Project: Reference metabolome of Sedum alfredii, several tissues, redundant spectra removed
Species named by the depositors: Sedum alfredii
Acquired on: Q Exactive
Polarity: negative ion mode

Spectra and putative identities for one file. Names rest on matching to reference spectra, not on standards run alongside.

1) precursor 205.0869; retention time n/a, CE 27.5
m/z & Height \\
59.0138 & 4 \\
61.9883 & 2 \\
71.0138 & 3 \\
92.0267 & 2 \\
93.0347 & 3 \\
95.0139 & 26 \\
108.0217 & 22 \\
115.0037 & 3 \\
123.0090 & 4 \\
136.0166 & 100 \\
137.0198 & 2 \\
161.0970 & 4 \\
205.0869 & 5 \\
Likely formula C12H14O3 ([M-H]-, ion C12H13O3-). Confidence 0.96.
Fragment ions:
  205.0869 = C12H13O3- precursor
  161.0970 = C11H13O- (CO2 lost)
  136.0166 = C7H4O3-•
  108.0217 = C6H4O2-•
  95.0139 = C5H3O2- (C7H10O lost)
Possible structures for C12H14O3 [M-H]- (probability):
  4-(3-methylbut-2-enoxy)benzoic acid, CC(C)=CCOc1ccc(C(=O)O)cc1 8%
  3-methylbut-2-enyl 4-hydroxybenzoate, CC(C)=CCOC(=O)c1ccc(O)cc1 7%
  none of these 85%

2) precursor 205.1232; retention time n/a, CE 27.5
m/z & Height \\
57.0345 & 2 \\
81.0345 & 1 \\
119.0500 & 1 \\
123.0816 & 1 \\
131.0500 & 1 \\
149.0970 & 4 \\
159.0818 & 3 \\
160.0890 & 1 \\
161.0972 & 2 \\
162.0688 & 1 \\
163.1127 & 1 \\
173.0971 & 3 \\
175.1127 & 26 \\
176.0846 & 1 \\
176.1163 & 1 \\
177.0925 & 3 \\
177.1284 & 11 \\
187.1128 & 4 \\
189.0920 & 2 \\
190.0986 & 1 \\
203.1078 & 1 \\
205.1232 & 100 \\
Likely formula C13H18O2 ([M-H]-, ion C13H17O2-). Confidence 0.95.
Fragment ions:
  205.1232 = C13H17O2- precursor
  189.0920 = C12H13O2- (CH4 lost)
  187.1128 = C13H15O- (H2O lost)
  177.1284 = C12H17O- (CO lost)
  177.0925 = C11H13O2- (C2H4 lost)
  175.1127 = C12H15O- (CH2O lost)
  173.0971 = C12H13O- (CH4O lost)
  161.0972 = C11H13O- (C2H4O lost)
  159.0818 = C11H11O- (C2H6O lost)
  149.0970 = C10H13O- (C3H4O lost)
  123.0816 = C8H11O- (C5H6O lost)
  57.0345 = C3H5O- (C10H12O lost)
Possible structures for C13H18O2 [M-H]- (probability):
  CC1(C)CC(=O)C=C2C=C(CO)CCC21 16%
  none of these 84%

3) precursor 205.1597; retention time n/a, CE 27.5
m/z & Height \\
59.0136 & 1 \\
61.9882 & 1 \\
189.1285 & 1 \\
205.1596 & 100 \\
The ion is C14H21O-. Confidence 1.00.
Fragment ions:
  205.1596 = C14H21O- precursor
  189.1285 = C13H17O- (CH4 lost)

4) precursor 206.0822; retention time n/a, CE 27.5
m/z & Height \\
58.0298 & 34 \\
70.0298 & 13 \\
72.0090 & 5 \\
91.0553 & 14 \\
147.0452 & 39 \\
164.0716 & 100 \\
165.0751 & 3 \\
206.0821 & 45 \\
[M-H]-, C11H13NO3, CC(=O)NC(Cc1ccccc1)C(=O)O, N-acetylphenylalanine [level 2].
Fragment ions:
  206.0821 = C11H12NO3- precursor
  164.0716 = C9H10NO2- (C2H2O lost)
  147.0452 = C9H7O2- (*C(Cc1ccccc1)C(=O)O)
  91.0553 = C7H7- (*Cc1ccccc1)
  72.0090 = C2H2NO2- (C9H10O lost)
  70.0298 = C3H4NO- (C8H8O2 lost)
  58.0298 = C2H4NO- (C9H8O2 lost)

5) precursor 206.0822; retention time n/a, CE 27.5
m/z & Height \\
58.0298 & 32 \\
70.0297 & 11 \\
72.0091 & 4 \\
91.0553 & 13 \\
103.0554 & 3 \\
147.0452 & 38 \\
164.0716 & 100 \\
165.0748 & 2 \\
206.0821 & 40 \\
Level 2: N-acetylphenylalanine | C11H13NO3 | [M-H]- | CC(=O)NC(Cc1ccccc1)C(=O)O A positional isomer or stereoisomer could give the same spectrum.
Fragment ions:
  206.0821 = C11H12NO3- precursor
  164.0716 = C9H10NO2- (C2H2O lost)
  147.0452 = C9H7O2- (*C(Cc1ccccc1)C(=O)O)
  91.0553 = C7H7- (*Cc1ccccc1)
  72.0091 = C2H2NO2- (C9H10O lost)
  70.0297 = C3H4NO- (C8H8O2 lost)
  58.0298 = C2H4NO- (C9H8O2 lost)

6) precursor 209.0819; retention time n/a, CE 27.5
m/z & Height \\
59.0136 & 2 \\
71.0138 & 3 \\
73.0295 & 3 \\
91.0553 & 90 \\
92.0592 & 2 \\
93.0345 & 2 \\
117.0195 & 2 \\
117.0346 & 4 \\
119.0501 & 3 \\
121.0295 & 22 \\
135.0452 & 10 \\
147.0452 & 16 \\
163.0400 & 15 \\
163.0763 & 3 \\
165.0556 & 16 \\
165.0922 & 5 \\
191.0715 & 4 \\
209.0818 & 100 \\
The ion is C11H13O4-. Confidence 0.99.
Fragment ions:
  209.0818 = C11H13O4- precursor
  191.0715 = C11H11O3- (H2O lost)
  165.0922 = C10H13O2- (CO2 lost)
  165.0556 = C9H9O3- (C2H4O lost)
  163.0400 = C9H7O3- (C2H6O lost)
  147.0452 = C9H7O2- (C2H6O2 lost)
  135.0452 = C8H7O2- (C3H6O2 lost)
  121.0295 = C7H5O2- (C4H8O2 lost)
  117.0346 = C8H5O- (C3H8O3 lost)
  91.0553 = C7H7- (C4H6O4 lost)

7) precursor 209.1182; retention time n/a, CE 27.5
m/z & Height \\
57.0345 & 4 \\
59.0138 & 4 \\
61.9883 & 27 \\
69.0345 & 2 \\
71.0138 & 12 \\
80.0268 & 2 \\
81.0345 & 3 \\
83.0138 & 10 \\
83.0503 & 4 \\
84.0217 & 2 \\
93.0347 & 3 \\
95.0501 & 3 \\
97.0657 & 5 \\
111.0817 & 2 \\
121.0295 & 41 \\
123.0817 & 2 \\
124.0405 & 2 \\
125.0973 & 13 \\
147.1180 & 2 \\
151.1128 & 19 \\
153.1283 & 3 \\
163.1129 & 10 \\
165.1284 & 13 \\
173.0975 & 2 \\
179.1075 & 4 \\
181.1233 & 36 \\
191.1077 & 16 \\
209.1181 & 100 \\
The ion is C12H17O3-. Confidence 1.00.
Fragment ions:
  209.1181 = C12H17O3- precursor
  191.1077 = C12H15O2- (H2O lost)
  181.1233 = C11H17O2- (CO lost)
  179.1075 = C11H15O2- (CH2O lost)
  173.0975 = C12H13O- (2 H2O lost)
  165.1284 = C11H17O- (CO2 lost)
  163.1129 = C11H15O- (CH2O2 lost)
  153.1283 = C10H17O- (C2O2 lost)
  151.1128 = C10H15O- (C2H2O2 lost)
  147.1180 = C11H15- (CH2O3 lost)
  125.0973 = C8H13O- (C4H4O2 lost)
  123.0817 = C8H11O- (C4H6O2 lost)
  121.0295 = C7H5O2- (C5H12O lost)
  111.0817 = C7H11O- (C5H6O2 lost)
  97.0657 = C6H9O- (C6H8O2 lost)
  95.0501 = C6H7O- (C6H10O2 lost)
  93.0347 = C6H5O- (C6H12O2 lost)
  83.0503 = C5H7O- (C7H10O2 lost)
  83.0138 = C4H3O2- (C8H14O lost)
  81.0345 = C5H5O- (C7H12O2 lost)
  71.0138 = C3H3O2- (C9H14O lost)
  69.0345 = C4H5O- (C8H12O2 lost)
  59.0138 = C2H3O2- (C10H14O lost)
  57.0345 = C3H5O- (C9H12O2 lost)

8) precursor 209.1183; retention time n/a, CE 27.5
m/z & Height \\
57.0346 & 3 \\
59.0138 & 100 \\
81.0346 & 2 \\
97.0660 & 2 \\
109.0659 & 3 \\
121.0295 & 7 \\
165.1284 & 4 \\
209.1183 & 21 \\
C12H18O3, seen as [M-H]-. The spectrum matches Jasmonic acid, C(=O)(O)CC1CCC(=O)C1CC=CCC (MSI level 2).
Fragment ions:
  209.1183 = C12H17O3- precursor
  165.1284 = C11H17O- (CO2 lost)
  109.0659 = C7H9O- (C5H8O2 lost)
  97.0660 = C6H9O- (C6H8O2 lost)
  59.0138 = C2H3O2- acetate or sugar cross-ring ion
  57.0346 = C3H5O- (C9H12O2 lost)

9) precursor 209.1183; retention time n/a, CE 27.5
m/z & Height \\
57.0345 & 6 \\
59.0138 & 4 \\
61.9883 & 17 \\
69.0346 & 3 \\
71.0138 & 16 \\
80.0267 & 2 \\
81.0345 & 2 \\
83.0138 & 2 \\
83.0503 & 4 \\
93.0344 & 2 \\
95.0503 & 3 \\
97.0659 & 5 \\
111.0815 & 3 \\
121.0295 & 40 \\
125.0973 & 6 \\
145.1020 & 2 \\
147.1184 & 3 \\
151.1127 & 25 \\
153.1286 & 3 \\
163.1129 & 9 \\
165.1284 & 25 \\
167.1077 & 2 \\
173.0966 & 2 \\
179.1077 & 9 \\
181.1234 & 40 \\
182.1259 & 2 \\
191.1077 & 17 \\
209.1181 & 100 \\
The ion is C12H17O3-. Confidence 1.00.
Fragment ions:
  209.1181 = C12H17O3- precursor
  191.1077 = C12H15O2- (H2O lost)
  181.1234 = C11H17O2- (CO lost)
  179.1077 = C11H15O2- (CH2O lost)
  167.1077 = C10H15O2- (C2H2O lost)
  165.1284 = C11H17O- (CO2 lost)
  163.1129 = C11H15O- (CH2O2 lost)
  153.1286 = C10H17O- (C2O2 lost)
  151.1127 = C10H15O- (C2H2O2 lost)
  147.1184 = C11H15- (CH2O3 lost)
  145.1020 = C11H13- (CH2O2 + H2O lost)
  125.0973 = C8H13O- (C4H4O2 lost)
  121.0295 = C7H5O2- (C5H12O lost)
  111.0815 = C7H11O- (C5H6O2 lost)
  97.0659 = C6H9O- (C6H8O2 lost)
  95.0503 = C6H7O- (C6H10O2 lost)
  93.0344 = C6H5O- (C6H12O2 lost)
  83.0503 = C5H7O- (C7H10O2 lost)
  83.0138 = C4H3O2- (C8H14O lost)
  81.0345 = C5H5O- (C7H12O2 lost)
  71.0138 = C3H3O2- (C9H14O lost)
  69.0346 = C4H5O- (C8H12O2 lost)
  59.0138 = C2H3O2- (C10H14O lost)
  57.0345 = C3H5O- (C9H12O2 lost)

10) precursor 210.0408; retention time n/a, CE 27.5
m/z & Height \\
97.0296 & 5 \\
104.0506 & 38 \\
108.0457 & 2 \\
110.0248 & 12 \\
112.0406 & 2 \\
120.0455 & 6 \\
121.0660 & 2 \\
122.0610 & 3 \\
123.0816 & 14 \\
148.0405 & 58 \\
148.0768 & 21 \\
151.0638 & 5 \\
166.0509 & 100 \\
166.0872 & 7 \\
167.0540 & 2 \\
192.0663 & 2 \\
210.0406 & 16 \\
Likely formula C9H9NO5 ([M-H]-, ion C9H8NO5-). Confidence 0.93.
Fragment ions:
  210.0406 = C9H8NO5- precursor
  166.0509 = C8H8NO3- (CO2 lost)
  148.0405 = C8H6NO2- (CH2O3 lost)
  120.0455 = C7H6NO- (C2H2O4 lost)
  110.0248 = C5H4NO2- (C4H4O3 lost)
  104.0506 = C7H6N- (C2H2O5 lost)
  97.0296 = C5H5O2- (C4H3NO3 lost)
Possible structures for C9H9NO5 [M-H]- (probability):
  Betalamic acid, O=CC=C1C=C(C(=O)O)NC(C(=O)O)C1 7%
  O=C(O)C(=O)C=CC1=CNC(C(=O)O)C1 6%
  O=CC(C(=O)O)=C1C=CNC(C(=O)O)C1 5%
  none of these 82%

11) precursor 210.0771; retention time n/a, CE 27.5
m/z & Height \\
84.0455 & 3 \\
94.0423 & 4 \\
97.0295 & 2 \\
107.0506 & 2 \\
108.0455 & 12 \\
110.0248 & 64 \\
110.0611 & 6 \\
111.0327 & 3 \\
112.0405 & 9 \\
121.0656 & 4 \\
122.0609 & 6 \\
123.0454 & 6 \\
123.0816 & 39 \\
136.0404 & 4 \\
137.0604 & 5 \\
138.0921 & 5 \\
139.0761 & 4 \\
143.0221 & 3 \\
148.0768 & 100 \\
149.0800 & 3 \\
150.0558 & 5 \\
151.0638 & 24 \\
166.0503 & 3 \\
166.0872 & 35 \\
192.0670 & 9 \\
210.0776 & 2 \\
Likely formula C10H13NO4 ([M-H]-, ion C10H12NO4-). Confidence 0.99.
Fragment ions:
  210.0776 = C10H12NO4- precursor
  192.0670 = C10H10NO3- (H2O lost)
  166.0872 = C9H12NO2- (CO2 lost)
  151.0638 = C8H9NO2-•
  150.0558 = C8H8NO2- (C2H4O2 lost)
  148.0768 = C9H10NO- (CH2O3 lost)
  139.0761 = C8H11O2- (C2HNO2 lost)
  138.0921 = C8H12NO- (C2O3 lost)
  137.0604 = C8H9O2- (C2H3NO2 lost)
  123.0816 = C8H11O- (C2HNO3 lost)
  123.0454 = C7H7O2- (C3H5NO2 lost)
  122.0609 = C7H8NO- (C3H4O3 lost)
  121.0656 = C8H9O- (C2H3NO3 lost)
  112.0405 = C5H6NO2- (C5H6O2 lost)
  110.0611 = C6H8NO- (C4H4O3 lost)
  110.0248 = C5H4NO2- (C5H8O2 lost)
  108.0455 = C6H6NO- (C4H6O3 lost)

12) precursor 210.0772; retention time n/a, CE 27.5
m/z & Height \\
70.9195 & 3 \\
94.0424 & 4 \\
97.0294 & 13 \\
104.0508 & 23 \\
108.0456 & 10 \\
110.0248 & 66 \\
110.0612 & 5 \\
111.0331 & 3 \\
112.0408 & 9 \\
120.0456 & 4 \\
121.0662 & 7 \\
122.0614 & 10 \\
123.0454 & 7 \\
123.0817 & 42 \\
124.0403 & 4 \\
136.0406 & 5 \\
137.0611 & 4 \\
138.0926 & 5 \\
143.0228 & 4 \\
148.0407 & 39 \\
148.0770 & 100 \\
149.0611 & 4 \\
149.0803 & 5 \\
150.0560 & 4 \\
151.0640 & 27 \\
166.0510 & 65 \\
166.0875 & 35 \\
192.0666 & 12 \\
Likely formula C10H13NO4 ([M-H]-, ion C10H12NO4-). Confidence 0.97.
Fragment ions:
  192.0666 = C10H10NO3- (H2O lost)
  166.0875 = C9H12NO2- (CO2 lost)
  166.0510 = C8H8NO3- (C2H4O lost)
  151.0640 = C8H9NO2-•
  148.0770 = C9H10NO- (CH2O3 lost)
  148.0407 = C8H6NO2- (C2H6O2 lost)
  138.0926 = C8H12NO- (C2O3 lost)
  137.0611 = C8H9O2- (C2H3NO2 lost)
  136.0406 = C7H6NO2- (C3H6O2 lost)
  123.0817 = C8H11O- (C2HNO3 lost)
  123.0454 = C7H7O2- (C3H5NO2 lost)
  122.0614 = C7H8NO- (C3H4O3 lost)
  121.0662 = C8H9O- (C2H3NO3 lost)
  112.0408 = C5H6NO2- (C5H6O2 lost)
  110.0612 = C6H8NO- (C4H4O3 lost)
  110.0248 = C5H4NO2- (C5H8O2 lost)
  108.0456 = C6H6NO- (C4H6O3 lost)
  104.0508 = C7H6N- (C3H6O4 lost)
  97.0294 = C5H5O2- (C5H7NO2 lost)

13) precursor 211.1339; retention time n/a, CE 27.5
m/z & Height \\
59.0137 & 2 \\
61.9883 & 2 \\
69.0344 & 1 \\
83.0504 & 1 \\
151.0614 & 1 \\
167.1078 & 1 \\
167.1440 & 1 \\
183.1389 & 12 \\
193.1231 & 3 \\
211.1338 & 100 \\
The ion is C12H19O3-. Likely class: Fatty Acyls. Confidence 1.00.
Fragment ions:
  211.1338 = C12H19O3- precursor
  193.1231 = C12H17O2- (H2O lost)
  183.1389 = C11H19O2- (CO lost)
  167.1440 = C11H19O- (CO2 lost)
  167.1078 = C10H15O2- (C2H4O lost)
  83.0504 = C5H7O- (C7H12O2 lost)
  69.0344 = C4H5O- (C8H14O2 lost)
  59.0137 = C2H3O2- (C10H16O lost)

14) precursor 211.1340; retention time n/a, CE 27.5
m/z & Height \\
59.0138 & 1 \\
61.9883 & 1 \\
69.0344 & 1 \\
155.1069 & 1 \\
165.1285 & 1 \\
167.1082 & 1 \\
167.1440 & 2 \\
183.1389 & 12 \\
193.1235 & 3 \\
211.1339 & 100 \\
The ion is C12H19O3-. Confidence 1.00.
Fragment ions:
  211.1339 = C12H19O3- precursor
  193.1235 = C12H17O2- (H2O lost)
  183.1389 = C11H19O2- (CO lost)
  167.1440 = C11H19O- (CO2 lost)
  167.1082 = C10H15O2- (C2H4O lost)
  165.1285 = C11H17O- (CH2O2 lost)
  69.0344 = C4H5O- (C8H14O2 lost)
  59.0138 = C2H3O2- (C10H16O lost)

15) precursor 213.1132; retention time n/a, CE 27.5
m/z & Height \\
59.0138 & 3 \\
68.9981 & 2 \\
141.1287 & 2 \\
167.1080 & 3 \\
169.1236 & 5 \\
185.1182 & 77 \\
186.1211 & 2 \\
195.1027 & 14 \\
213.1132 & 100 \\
Likely formula C11H18O4 ([M-H]-, ion C11H17O4-). Confidence 0.92.
Fragment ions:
  213.1132 = C11H17O4- precursor
  195.1027 = C11H15O3- (H2O lost)
  185.1182 = C10H17O3- (CO lost)
  169.1236 = C10H17O2- (CO2 lost)
  59.0138 = C2H3O2- (C9H14O2 lost)

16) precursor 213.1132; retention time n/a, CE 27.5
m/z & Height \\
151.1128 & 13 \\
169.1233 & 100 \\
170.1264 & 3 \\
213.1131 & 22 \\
Likely formula C11H18O4 ([M-H]-, ion C11H17O4-). Confidence 1.00.
Fragment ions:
  213.1131 = C11H17O4- precursor
  169.1233 = C10H17O2- (CO2 lost)
  151.1128 = C10H15O- (CH2O3 lost)

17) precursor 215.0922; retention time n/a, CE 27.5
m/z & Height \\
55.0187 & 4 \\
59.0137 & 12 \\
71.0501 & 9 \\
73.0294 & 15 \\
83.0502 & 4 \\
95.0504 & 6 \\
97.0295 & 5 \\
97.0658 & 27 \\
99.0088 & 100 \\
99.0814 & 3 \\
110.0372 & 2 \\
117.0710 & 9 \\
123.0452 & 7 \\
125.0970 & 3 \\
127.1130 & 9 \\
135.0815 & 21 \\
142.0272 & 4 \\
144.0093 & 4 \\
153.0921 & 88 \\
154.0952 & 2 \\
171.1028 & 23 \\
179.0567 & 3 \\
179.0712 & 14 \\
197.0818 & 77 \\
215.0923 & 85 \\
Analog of 4-Oxododecanedioic acid (O=C(O)CCCCCCCC(=O)CCC(=O)O); mass difference -28.0313, -C2H4. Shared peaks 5, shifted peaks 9. So [M-H]- of C10H16O5. Most simply C2H4 fewer (chain two carbons shorter), position undetermined. The formula is firmer than the structure.
Fragment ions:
  215.0923 = C10H15O5- precursor
  197.0818 = C10H13O4- (H2O lost)
  179.0712 = C10H11O3- (2 H2O lost)
  171.1028 = C9H15O3- (CO2 lost)
  153.0921 = C9H13O2- (CH2O3 lost)
  135.0815 = C9H11O- (CH4O4 lost)
  127.1130 = C8H15O- (C2O4 lost)
  125.0970 = C8H13O- (C2H2O4 lost)
  99.0088 = C4H3O3- (C6H12O2 lost)
  97.0658 = C6H9O- (C4H6O4 lost)
  97.0295 = C5H5O2- (C5H10O3 lost)
  95.0504 = C6H7O- (C4H8O4 lost)
  71.0501 = C4H7O- (C6H8O4 lost)
  59.0137 = C2H3O2- (C8H12O3 lost)
  55.0187 = C3H3O- (C7H12O4 lost)

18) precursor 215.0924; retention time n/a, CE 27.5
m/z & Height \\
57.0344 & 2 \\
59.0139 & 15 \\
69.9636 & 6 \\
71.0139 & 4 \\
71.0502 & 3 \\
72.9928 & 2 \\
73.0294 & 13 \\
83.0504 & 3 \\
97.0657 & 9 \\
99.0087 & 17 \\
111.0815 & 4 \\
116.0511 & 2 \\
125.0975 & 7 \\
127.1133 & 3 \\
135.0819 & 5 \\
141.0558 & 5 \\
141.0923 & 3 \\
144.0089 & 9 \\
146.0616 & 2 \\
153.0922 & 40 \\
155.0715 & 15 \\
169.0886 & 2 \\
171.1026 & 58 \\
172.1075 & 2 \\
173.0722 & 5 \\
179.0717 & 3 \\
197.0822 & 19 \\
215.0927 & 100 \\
The ion is C10H15O5-. Confidence 0.95.
Fragment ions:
  215.0927 = C10H15O5- precursor
  197.0822 = C10H13O4- (H2O lost)
  179.0717 = C10H11O3- (2 H2O lost)
  171.1026 = C9H15O3- (CO2 lost)
  155.0715 = C8H11O3- (C2H4O2 lost)
  153.0922 = C9H13O2- (CH2O3 lost)
  141.0923 = C8H13O2- (C2H2O3 lost)
  141.0558 = C7H9O3- (C3H6O2 lost)
  135.0819 = C9H11O- (CH4O4 lost)
  127.1133 = C8H15O- (C2O4 lost)
  125.0975 = C8H13O- (C2H2O4 lost)
  111.0815 = C7H11O- (C3H4O4 lost)
  99.0087 = C4H3O3- (C6H12O2 lost)
  97.0657 = C6H9O- (C4H6O4 lost)
  83.0504 = C5H7O- (C5H8O4 lost)
  73.0294 = C3H5O2- (C7H10O3 lost)
  72.9928 = C2HO3- (C8H14O2 lost)
  71.0502 = C4H7O- (C6H8O4 lost)
  71.0139 = C3H3O2- (C7H12O3 lost)
  59.0139 = C2H3O2- (C8H12O3 lost)

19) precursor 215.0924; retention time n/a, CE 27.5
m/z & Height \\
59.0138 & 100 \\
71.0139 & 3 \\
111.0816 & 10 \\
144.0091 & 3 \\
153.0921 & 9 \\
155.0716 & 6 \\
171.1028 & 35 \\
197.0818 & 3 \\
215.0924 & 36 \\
Likely formula C10H16O5 ([M-H]-, ion C10H15O5-). Confidence 0.98.
Fragment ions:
  215.0924 = C10H15O5- precursor
  171.1028 = C9H15O3- (CO2 lost)
  155.0716 = C8H11O3- (C2H4O2 lost)
  153.0921 = C9H13O2- (CH2O3 lost)
  111.0816 = C7H11O- (C3H4O4 lost)
  59.0138 = C2H3O2- (C8H12O3 lost)

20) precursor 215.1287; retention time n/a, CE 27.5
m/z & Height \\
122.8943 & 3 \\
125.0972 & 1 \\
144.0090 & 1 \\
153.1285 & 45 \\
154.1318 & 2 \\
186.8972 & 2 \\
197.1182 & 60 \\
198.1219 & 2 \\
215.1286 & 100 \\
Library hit: Undecanedioic acid; C11H20O4; [M-H]-; O=C(O)CCCCCCCCCC(=O)O. Lipid shorthand: FA 11:1;O2.
Fragment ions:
  215.1286 = C11H19O4- precursor
  197.1182 = C11H17O3- (H2O lost)
  153.1285 = C10H17O- (CH2O3 lost)
  125.0972 = C8H13O- (C3H6O3 lost)

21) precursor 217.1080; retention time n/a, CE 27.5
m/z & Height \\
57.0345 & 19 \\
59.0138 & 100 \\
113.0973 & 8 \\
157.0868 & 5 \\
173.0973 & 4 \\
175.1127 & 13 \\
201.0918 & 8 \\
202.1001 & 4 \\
Likely formula C10H18O5 ([M-H]-, ion C10H17O5-). Confidence 0.99.
Fragment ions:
  157.0868 = C8H13O3- (C2H4O2 lost)
  113.0973 = C7H13O- (C3H4O4 lost)
  59.0138 = C2H3O2- (C8H14O3 lost)
  57.0345 = C3H5O- (C7H12O4 lost)

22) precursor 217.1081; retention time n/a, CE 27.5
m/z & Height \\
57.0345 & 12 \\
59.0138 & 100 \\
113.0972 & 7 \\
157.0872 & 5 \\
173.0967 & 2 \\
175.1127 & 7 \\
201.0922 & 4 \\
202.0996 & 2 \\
Likely formula C10H18O5 ([M-H]-, ion C10H17O5-). Confidence 0.99.
Fragment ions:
  157.0872 = C8H13O3- (C2H4O2 lost)
  113.0972 = C7H13O- (C3H4O4 lost)
  59.0138 = C2H3O2- (C8H14O3 lost)
  57.0345 = C3H5O- (C7H12O4 lost)
